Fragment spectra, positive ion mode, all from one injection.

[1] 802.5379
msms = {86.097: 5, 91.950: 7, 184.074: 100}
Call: Peaks explained: 184.074 C5H15NO4P+, 86.097 C5H12N+. PC 38:8, C46H76NO8P, [M+H]+; phosphatidylcholine by its class-specific fragments. Only the total of carbons and double bonds is known. RT 398 s. CE 27.5.

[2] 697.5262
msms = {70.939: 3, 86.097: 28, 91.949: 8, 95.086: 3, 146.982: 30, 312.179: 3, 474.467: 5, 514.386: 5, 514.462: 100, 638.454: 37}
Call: Assigned ions: 638.454 C34H66NNaO6P+, 146.982 C2H5NaO4P+, 86.097 C5H12N+. Lipid SM 32:1;O2 (C37H75N2O6P, [M+Na]+); chains and positions are not fixed. RT 408 s. CE 27.5.

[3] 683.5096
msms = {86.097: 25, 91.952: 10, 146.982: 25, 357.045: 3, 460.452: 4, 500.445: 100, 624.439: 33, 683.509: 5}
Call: Peaks explained: 624.439 C33H64NNaO6P+, 86.097 C5H12N+. C36H73N2NaO6P+; most likely C36H73N2O6P as [M+Na]+. No structure assigned. Class: Sphingolipids. RT 374 s. CE 27.5.

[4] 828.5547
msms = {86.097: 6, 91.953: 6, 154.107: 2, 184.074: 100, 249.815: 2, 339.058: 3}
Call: phosphatidylcholine; PC 40:9; C48H78NO8P; [M+H]+. RT 391 s. CE 27.5.

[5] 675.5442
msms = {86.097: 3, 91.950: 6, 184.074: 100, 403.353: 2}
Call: SM 32:1;O2, C37H75N2O6P, [M+H]+; sphingomyelin by its class-specific fragments. RT 402 s. CE 27.5.

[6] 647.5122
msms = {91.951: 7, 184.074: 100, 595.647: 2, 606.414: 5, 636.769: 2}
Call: Lipid: SM 30:1;O2 (C35H71N2O6P, [M+H]+). RT 367 s. CE 27.5.

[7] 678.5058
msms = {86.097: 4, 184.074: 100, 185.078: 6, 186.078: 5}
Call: PC 28:0, C36H72NO8P, [M+H]+; phosphatidylcholine by its class-specific fragments. Sum composition; the individual chains are not resolved. RT 414 s. CE 27.5.

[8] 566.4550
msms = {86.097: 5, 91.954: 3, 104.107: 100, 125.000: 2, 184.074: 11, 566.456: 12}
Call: Fragments: 184.074 C5H15NO4P+, 104.107 C5H14NO+, 86.097 C5H12N+. The ion is C30H65NO6P+. Class: Glycerophospholipids. RT 403 s. CE 27.5.

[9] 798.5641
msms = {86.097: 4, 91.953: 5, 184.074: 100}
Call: Fragments: 184.074 C5H15NO4P+, 86.097 C5H12N+. Lipid PC 36:4;O (C44H80NO9P, [M+H]+); chains and positions are not fixed. RT 391 s. CE 27.5.

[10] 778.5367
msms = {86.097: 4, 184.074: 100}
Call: Peaks explained: 184.074 C5H15NO4P+, 86.097 C5H12N+. C44H77NO8P+; most likely C44H76NO8P as [M+H]+. No structure assigned. Class: Glycerophospholipids. RT 419 s. CE 27.5.

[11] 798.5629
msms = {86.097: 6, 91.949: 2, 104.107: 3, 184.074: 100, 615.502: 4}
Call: Peaks explained: 184.074 C5H15NO4P+, 86.097 C5H12N+. Lipid PC 36:4;O (C44H80NO9P, [M+H]+); chains and positions are not fixed. RT 414 s. CE 27.5.

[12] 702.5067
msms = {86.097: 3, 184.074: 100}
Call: C38H73NO8P+; most likely C38H72NO8P as [M+H]+. No structure assigned. Class: Glycerophospholipids. RT 372 s. CE 27.5.

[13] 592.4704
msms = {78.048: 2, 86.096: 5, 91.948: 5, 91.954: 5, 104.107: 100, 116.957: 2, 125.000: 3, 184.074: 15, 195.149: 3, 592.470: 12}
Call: Main product ions: 184.074 C5H15NO4P+, 104.107 C5H14NO+, 86.096 C5H12N+. Lipid LPC O-24:1 (C32H66NO6P, [M+H]+); chains and positions are not fixed. RT 391 s. CE 27.5.

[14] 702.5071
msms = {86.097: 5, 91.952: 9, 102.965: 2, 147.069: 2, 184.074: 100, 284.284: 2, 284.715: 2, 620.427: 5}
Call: Main product ions: 620.427 C32H63NO8P+, 184.074 C5H15NO4P+, 86.097 C5H12N+. Lipid: PC 30:2 (C38H72NO8P, [M+H]+). RT 394 s. CE 27.5.

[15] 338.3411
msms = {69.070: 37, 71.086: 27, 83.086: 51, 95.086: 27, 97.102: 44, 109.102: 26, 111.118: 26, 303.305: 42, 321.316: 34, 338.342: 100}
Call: Fragment formulas: 303.305 C22H39+, 97.102 C7H13+, 83.086 C6H11+. Level 3: C22H43NO | [M+H]+ | FA 22:1 amide or isomer. Double-bond position and branching are not determined. Class: fatty acid amide. RT 369 s. CE 27.5.

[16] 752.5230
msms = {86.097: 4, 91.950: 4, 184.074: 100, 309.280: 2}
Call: Assigned ions: 184.074 C5H15NO4P+, 86.097 C5H12N+. PC 34:5, C42H74NO8P, [M+H]+; phosphatidylcholine by its class-specific fragments. RT 385 s. CE 27.5.

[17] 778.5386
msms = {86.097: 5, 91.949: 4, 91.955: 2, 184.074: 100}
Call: Fragments: 184.074 C5H15NO4P+, 86.097 C5H12N+. Fragments are those of a phosphatidylcholine. Mass fits PC 36:6, C44H76NO8P, as [M+H]+. RT 398 s. CE 27.5.

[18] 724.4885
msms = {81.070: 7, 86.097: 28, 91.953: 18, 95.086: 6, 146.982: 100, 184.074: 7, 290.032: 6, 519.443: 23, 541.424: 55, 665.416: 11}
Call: Fragments: 146.982 C2H5NaO4P+, 86.097 C5H12N+. C38H72NNaO8P+; most likely C38H72NO8P as [M+Na]+. No structure assigned. Class: Glycerophospholipids. RT 374 s. CE 27.5.

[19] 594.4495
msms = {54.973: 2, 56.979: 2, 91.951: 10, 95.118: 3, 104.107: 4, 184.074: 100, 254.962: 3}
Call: Fragments are those of a lysophosphatidylcholine. Mass fits LPC 23:0, C31H64NO7P, as [M+H]+. RT 380 s. CE 27.5.

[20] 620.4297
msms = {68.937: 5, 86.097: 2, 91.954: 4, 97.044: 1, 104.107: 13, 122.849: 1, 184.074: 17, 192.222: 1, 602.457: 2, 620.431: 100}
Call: Fragments: 184.074 C5H15NO4P+, 104.107 C5H14NO+. Lipid: PC 24:1 (C32H62NO8P, [M+H]+). Only the total of carbons and double bonds is known. RT 391 s. CE 27.5.

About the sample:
Species: Mus musculus
Mass spectrometer: Thermo Q Exactive Orbitrap
Material: blood plasma
Medium: linoleic acid-enriched diet
Treatment: dimethyl fumarate
Run details: diet: LA; sample source: Plasma; chromatography: Reversed phase; Thermo Acclaim C30 (150 x 2.1mm,3um)
Project: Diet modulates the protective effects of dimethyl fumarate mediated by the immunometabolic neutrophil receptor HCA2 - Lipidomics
